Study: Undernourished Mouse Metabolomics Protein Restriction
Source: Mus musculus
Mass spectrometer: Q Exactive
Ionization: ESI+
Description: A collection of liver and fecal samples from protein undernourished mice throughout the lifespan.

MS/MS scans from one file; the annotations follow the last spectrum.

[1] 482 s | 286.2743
57.0702 (12, C4H9+), 62.0603 (100, C2H8NO+), 71.0855 (8, C5H11+), 95.0855 (7, C7H11+), 268.2621 (6, C17H34NO+ loss of H2O), 269.2486 (9), 286.2741 (22, precursor)
[2] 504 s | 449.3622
67.0542 (3), 71.0855 (4, C5H11+), 81.0698 (5, C6H9+), 89.0596 (4), 95.0855 (8, C7H11+), 123.0805 (5, C8H11O+), 133.0857 (2), 150.0680 (3), 151.0755 (100, C9H11O2+), 152.0797 (7), 177.0912 (5, C11H13O2+), 177.1124 (4), 191.1067 (17, C12H15O2+), 205.1222 (4, C13H17O2+), 268.2950 (2), 314.0586 (3), 431.3471 (6), 449.3586 (12, precursor)
[3] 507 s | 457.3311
55.0544 (7, C4H7+), 67.0542 (8, C5H7+), 69.0699 (12, C5H9+), 81.0699 (20, C6H9+), 83.0855 (6, C6H11+), 93.0694 (6, C7H9+), 95.0858 (16, C7H11+), 107.0854 (8, C8H11+), 109.1012 (13, C8H13+), 119.0856 (6, C9H11+), 121.1010 (8, C9H13+), 137.0959 (8, C9H13O+), 149.0961 (11, C10H13O+), 165.0910 (100, C10H13O2+), 177.0900 (6, C11H13O2+), 191.1065 (6, C12H15O2+), 203.1067 (17, C13H15O2+), 205.1223 (23, C13H17O2+)
[4] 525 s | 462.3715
67.0546 (4), 69.0702 (2), 81.0702 (7, C6H9+), 95.0859 (4), 109.1016 (5, C8H13+), 119.0858 (2), 121.0653 (7, C8H9O+), 136.0888 (11), 137.0966 (11, C9H13O+), 149.0966 (3), 164.0838 (30), 165.0916 (100), 166.0948 (5), 177.0914 (3), 205.1228 (8), 426.3501 (16), 444.3607 (51, C25H51NO3P+ loss of H2O), 462.3720 (10, precursor)
[5] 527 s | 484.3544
81.0700 (5, C6H9+), 115.0255 (5), 141.8869 (5), 141.9682 (4, C4HNO3P+), 321.2783 (18), 484.3527 (100, precursor)
[6] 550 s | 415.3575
57.0702 (4), 67.0543 (3), 69.0700 (5, C5H9+), 95.0855 (7, C7H11+), 109.1014 (2), 111.1173 (2), 119.0859 (3), 123.0806 (9, C8H11O+), 125.1327 (2), 135.0807 (3), 151.0756 (100, C9H11O2+), 152.0783 (2), 163.1117 (3), 165.0909 (4), 177.0914 (11, C11H13O2+), 191.1070 (42, C12H15O2+), 205.1223 (9, C13H17O2+), 415.3539 (8, precursor)

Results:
1 (286.2743): Level 2: Pentadecanoyl Ethanolamide | C17H35NO2 | [M+H]+ | CCCCCCCCCCCCCCC(=O)NCCO In shorthand, NAE 15:0. The spectrum does not place double bonds or branches.
2 (449.3622): Ion formula probably C28H49O4+.
3 (457.3311): Ion formula C29H45O4+; adduct and structure open.
4 (462.3715): Level 4: C25H53NO4P+.
5 (484.3544): Best formula C27H50NO4P as [M+H]+; not identified further.
6 (415.3575): Ion formula probably C28H47O2+.
